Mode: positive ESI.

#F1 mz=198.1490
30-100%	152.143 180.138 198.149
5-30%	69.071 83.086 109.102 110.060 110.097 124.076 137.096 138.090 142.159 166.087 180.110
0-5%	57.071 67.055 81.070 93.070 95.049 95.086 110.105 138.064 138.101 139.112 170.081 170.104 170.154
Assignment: Composition C11H20NO2+; not identified further. Eluted at 283 s.

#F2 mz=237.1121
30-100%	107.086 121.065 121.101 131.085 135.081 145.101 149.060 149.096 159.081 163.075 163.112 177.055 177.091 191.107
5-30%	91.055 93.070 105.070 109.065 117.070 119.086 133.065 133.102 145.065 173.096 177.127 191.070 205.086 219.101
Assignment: Composition C13H17O4+; not identified further. Eluted at 284 s.

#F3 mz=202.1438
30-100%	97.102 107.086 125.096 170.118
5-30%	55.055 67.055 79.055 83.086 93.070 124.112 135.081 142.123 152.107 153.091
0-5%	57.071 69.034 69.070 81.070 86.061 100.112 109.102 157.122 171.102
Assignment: Fragments: 170.118 C9H16NO2+, 125.096 C8H13O+, 97.102 C7H13+. Composition C10H20NO3+; not identified further. Likely class: Fatty Acyls. Eluted at 288 s.

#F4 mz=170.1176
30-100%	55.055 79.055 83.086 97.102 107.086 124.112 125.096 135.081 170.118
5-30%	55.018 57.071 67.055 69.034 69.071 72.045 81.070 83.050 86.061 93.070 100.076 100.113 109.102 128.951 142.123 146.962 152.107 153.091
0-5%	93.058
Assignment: Fragment formulas: 125.096 C8H13O+, 107.086 C8H11+, 97.102 C7H13+, 83.086 C6H11+, 79.055 C6H7+, 55.055 C4H7+. Level 3: related to the [M+H-H2O]+ ion of Azelaic acid, O=C(O)CCCCCCCC(=O)O, with +HN -O (-0.9840 Da). 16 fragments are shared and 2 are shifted. That gives C9H16NO2+. The link is tentative. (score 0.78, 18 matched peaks) Co-elutes with F3, which gives this ion as a fragment: possibly formed in the source. Eluted at 289 s.

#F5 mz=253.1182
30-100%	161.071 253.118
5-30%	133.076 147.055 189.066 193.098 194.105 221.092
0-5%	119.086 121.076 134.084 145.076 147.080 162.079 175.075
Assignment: Ion C12H17N2O4+, likely [M+H]+ of C12H16N2O4; structure open. Eluted at 290 s.
Candidates for C12H16N2O4 [M+H]+, with the chance of each: methyl 3-[5-(3-methoxy-3-oxopropyl)pyrazin-2-yl]propanoate, COC(=O)CCc1cnc(CCC(=O)OC)cn1 11%; something else 89%

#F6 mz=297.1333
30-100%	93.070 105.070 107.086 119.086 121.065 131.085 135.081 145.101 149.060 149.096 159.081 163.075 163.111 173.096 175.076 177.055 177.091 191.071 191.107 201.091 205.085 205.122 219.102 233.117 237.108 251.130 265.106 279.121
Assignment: Ion C15H21O6+, likely [M+H]+ of C15H20O6; structure open. Eluted at 292 s.

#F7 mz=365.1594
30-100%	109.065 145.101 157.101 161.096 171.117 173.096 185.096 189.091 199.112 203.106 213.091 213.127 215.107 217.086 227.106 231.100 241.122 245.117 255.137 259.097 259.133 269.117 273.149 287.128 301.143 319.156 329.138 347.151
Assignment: Ion C19H25O7+, likely [M+H]+ of C19H24O7; structure open. Eluted at 296 s.

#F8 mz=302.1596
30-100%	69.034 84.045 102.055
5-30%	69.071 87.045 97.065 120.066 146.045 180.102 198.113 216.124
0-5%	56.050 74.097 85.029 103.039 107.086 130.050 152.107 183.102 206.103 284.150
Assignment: Composition C14H24NO6+; not identified further. Eluted at 297 s.

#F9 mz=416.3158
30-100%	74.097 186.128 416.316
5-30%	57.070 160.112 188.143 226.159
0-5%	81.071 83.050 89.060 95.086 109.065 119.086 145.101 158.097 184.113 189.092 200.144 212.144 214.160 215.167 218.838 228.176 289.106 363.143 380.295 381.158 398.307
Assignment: Composition C26H42NO3+; not identified further. Eluted at 298 s.

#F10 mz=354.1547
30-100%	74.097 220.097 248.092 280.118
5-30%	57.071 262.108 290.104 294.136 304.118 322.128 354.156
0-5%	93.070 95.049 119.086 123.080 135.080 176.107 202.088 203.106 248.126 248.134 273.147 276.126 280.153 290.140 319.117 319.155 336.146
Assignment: Ion C17H24NO7+, likely [M+H]+ of C17H23NO7; structure open. Eluted at 299 s.

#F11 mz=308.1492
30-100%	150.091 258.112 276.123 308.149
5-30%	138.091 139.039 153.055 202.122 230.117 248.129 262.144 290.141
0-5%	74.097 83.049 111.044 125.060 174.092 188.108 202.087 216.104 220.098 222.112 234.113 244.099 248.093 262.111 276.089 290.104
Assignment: Fragment formulas: 276.123 C15H18NO4+, 258.112 C15H16NO3+, 150.091 C9H12NO+. Ion C16H22NO5+, likely [M+H]+ of C16H21NO5; structure open. Eluted at 299 s.

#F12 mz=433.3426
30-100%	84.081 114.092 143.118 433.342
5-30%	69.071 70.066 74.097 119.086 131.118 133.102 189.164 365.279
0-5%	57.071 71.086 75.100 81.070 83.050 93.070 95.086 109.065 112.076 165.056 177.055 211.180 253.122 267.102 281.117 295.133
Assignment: Composition C26H45N2O3+; not identified further. Eluted at 303 s.

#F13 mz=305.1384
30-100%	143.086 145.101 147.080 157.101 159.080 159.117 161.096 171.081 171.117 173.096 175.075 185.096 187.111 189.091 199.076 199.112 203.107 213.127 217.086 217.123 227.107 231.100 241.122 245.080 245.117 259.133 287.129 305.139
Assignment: Composition C17H21O5+; not identified further. Eluted at 303 s.

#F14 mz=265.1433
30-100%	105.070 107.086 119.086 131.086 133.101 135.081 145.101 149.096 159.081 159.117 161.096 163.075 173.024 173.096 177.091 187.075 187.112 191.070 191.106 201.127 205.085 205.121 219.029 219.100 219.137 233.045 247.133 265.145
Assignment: Fragments: 177.091 C11H13O2+, 163.075 C10H11O2+, 159.081 C11H11O+, 145.101 C11H13+. Composition C15H21O4+; not identified further. Eluted at 305 s.

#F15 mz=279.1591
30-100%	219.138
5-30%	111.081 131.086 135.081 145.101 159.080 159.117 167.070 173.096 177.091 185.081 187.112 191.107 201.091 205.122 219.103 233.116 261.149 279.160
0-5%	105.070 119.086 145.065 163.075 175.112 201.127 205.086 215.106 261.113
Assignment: Composition C16H23O4+; not identified further. Eluted at 310 s.

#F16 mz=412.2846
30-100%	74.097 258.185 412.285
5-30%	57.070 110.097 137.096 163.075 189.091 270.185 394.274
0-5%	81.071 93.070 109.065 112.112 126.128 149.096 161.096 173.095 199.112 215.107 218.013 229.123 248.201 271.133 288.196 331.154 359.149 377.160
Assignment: Peaks explained: 270.185 C18H24NO+, 258.185 C17H24NO+, 74.097 C4H12N+. Composition C26H38NO3+; not identified further. Eluted at 313 s.

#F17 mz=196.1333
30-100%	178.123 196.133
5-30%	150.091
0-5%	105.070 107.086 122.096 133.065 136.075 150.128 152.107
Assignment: Fragment formulas: 178.123 C11H16NO+, 150.091 C9H12NO+. Composition C11H18NO2+; not identified further. Eluted at 315 s.

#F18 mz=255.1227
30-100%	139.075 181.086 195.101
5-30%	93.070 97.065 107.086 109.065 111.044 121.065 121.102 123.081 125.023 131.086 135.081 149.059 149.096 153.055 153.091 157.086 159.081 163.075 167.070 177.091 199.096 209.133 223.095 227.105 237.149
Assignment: Fragment formulas: 195.101 C11H15O3+, 181.086 C10H13O3+, 177.091 C11H13O2+, 163.075 C10H11O2+, 139.075 C8H11O2+, 135.081 C9H11O+. Ion C13H19O5+, likely [M+H]+ of C13H18O5; structure open. Eluted at 316 s.

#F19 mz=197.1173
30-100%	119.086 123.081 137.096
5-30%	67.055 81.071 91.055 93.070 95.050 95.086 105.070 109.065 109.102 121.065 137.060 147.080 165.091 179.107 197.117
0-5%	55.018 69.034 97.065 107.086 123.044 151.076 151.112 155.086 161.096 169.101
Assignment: Peaks explained: 137.096 C9H13O+, 119.086 C9H11+. Composition C11H17O3+; not identified further. Eluted at 317 s.

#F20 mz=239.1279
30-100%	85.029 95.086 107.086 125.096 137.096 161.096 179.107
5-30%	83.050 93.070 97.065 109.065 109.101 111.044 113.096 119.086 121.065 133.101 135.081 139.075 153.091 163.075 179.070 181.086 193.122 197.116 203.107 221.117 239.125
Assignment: Ion C13H19O4+, likely [M+H]+ of C13H18O4; structure open. Eluted at 318 s.

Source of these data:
Source given for the study: environmental samples
MS platform: Q Exactive HF
Study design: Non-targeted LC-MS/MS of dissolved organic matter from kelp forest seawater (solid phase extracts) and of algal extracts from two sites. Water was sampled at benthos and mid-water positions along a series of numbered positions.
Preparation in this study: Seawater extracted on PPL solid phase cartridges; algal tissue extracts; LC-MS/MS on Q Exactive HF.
Extract: PPL solid phase extraction
Material: seawater dissolved organic matter
Setting: kelp forest site 1
Water position: Mid_water
Study: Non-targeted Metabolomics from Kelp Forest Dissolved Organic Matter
